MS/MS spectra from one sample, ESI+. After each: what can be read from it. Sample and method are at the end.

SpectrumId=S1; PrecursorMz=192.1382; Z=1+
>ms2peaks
    72.0444;1.9%
    100.0756;4.9% [C5H10NO+ (loss of C7H8)]
    105.0699;4.0% [C8H9+ (loss of C4H9NO)]
    119.0491;72.9% [C8H7O+ (loss of C4H11N)]
    120.0524;3.0%
    133.0647;6.7% [C9H9O+ (loss of C3H9N)]
    133.1010;2.7%
    135.1167;2.1%
    161.0596;14.4%
    192.1381;100.0% [C12H18NO+ precursor]
END
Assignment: Ion formula C12H18NO+; adduct and structure open. tR 4.7 min.

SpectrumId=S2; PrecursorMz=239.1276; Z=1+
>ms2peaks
    57.0337;3.8%
    59.0494;55.2% [C3H7O+]
    81.0698;3.8%
    85.0647;2.8%
    89.0596;11.7% [C4H9O2+]
    93.0699;2.6%
    95.0492;3.8%
    95.0855;4.4% [C7H11+]
    99.0441;3.9%
    99.0805;2.6%
    105.0335;76.2% [C7H5O+]
    106.0368;3.4%
    107.0854;2.7%
    109.0647;3.0%
    111.0803;3.1%
    117.0910;4.0%
    119.0854;2.6%
    123.0804;3.3%
    133.0859;4.5% [C6H13O3+]
    133.1008;2.8%
    137.0959;2.6%
    153.0909;7.5% [C9H13O2+ (loss of C4H6O2)]
    163.0753;100.0% [C10H11O2+ (loss of C3H8O2)]
    164.0786;6.1%
    203.1070;2.5%
    221.1173;4.5% [C13H17O3+ (loss of H2O)]
    221.1529;4.6%
    239.1250;5.7% [C13H19O4+ precursor]
END
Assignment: Likely formula C13H18O4 ([M+H]+, ion C13H19O4+). Class: Benzene and substituted derivatives. tR 4.7 min.
Structure candidates for C13H18O4 [M+H]+, most likely first: 10% 1-(2-hydroxypropoxy)propan-2-yl benzoate, CC(O)COCC(C)OC(=O)c1ccccc1; 90% something else

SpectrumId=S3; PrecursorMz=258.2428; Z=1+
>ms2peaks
    55.0545;2.0% [C4H7+]
    57.0702;1.7% [C4H9+]
    58.0654;6.5% [C3H8N+]
    71.0856;1.0% [C5H11+]
    73.0648;2.6% [C4H9O+]
    85.1011;0.9% [C6H13+]
    118.0862;3.3% [C5H12NO2+]
    186.2216;12.4% [C12H28N+ (loss of C3H4O2)]
    187.2250;0.9%
    240.2684;2.4%
    258.2430;100.0% [C15H32NO2+ precursor]
END
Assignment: Ion formula C15H32NO2+; adduct and structure open. tR 4.7 min.

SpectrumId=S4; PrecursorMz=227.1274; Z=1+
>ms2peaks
    55.0545;5.3% [C4H7+]
    58.0654;18.2%
    67.0543;8.6% [C5H7+]
    71.0492;3.4% [C4H7O+]
    79.0542;3.6% [C6H7+]
    81.0698;4.9% [C6H9+]
    83.0854;6.6% [C6H11+]
    93.0698;4.3% [C7H9+]
    95.0855;3.2% [C7H11+]
    97.1011;21.4% [C7H13+]
    99.0440;3.2% [C5H7O2+]
    107.0855;8.9% [C8H11+]
    109.1011;11.3% [C8H13+]
    123.0804;4.6% [C8H11O+]
    125.0960;33.5% [C8H13O+]
    127.1117;3.7% [C8H15O+]
    135.0803;4.9% [C9H11O+ (loss of C3H8O3)]
    149.0597;5.2% [C9H9O2+ (loss of C3H10O2)]
    151.1116;4.7% [C10H15O+ (loss of C2H4O3)]
    153.0909;3.3% [C9H13O2+ (loss of C3H6O2)]
    167.0702;34.4% [C9H11O3+ (loss of C3H8O)]
    171.1014;4.2% [C9H15O3+ (loss of C3H4O)]
    177.0545;14.4%
    186.2215;4.4%
    189.1121;23.5% [C9H17O4+ (loss of C3H2)]
    209.0808;5.7%
    209.1531;6.4%
    227.1275;100.0% [C12H19O4+ precursor]
END
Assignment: Ion formula C12H19O4+; adduct and structure open. Possibly formed in the source. tR 4.8 min.

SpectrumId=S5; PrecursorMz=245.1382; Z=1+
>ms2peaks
    55.0545;12.8% [C4H7+]
    57.0338;13.0% [C3H5O+]
    67.0543;9.4% [C5H7+]
    69.0335;5.1% [C4H5O+]
    69.0699;3.0% [C5H9+]
    72.0808;2.6%
    79.0542;4.3% [C6H7+]
    81.0699;6.9% [C6H9+]
    83.0854;20.7% [C6H11+]
    90.0913;2.9%
    93.0698;3.8% [C7H9+]
    97.1011;66.2% [C7H13+]
    98.1043;2.3%
    107.0855;17.6% [C8H11+]
    109.1012;3.7% [C8H13+]
    125.0960;91.9% [C8H13O+]
    126.0994;4.0%
    135.0803;8.0% [C9H11O+]
    143.1066;6.3%
    153.0909;6.7% [C9H13O2+ (loss of C3H8O3)]
    171.1013;13.8% [C9H15O3+ (loss of C3H6O2)]
    183.1743;13.6%
    184.1776;2.9%
    189.1120;93.8% [C9H17O4+ (loss of C3H4O)]
    190.1154;4.2%
    226.1800;2.1%
    227.1271;7.7%
    245.1380;100.0% [C12H21O5+ precursor]
END
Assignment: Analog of Diethyl 2-methyl-3-oxosuccinate (CCOC(=O)C(=O)C(C)C(=O)OCC); mass difference +42.0470, +C3H6. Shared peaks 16, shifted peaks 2. Ion C12H21O5+, neutral C12H20O5. Treat the relationship as a lead only. tR 4.8 min.

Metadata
Source given for the study: built environment
Acquired on: Q Exactive
Study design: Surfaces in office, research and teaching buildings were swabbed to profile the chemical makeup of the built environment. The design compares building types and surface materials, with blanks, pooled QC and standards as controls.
Setting: research building
Extract: 50% ethanol
Surface location: garbage_can
Material: metal surface swab
Method: C18 positive ESI Q Exactive Plus
Title: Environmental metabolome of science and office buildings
Tags: built environment
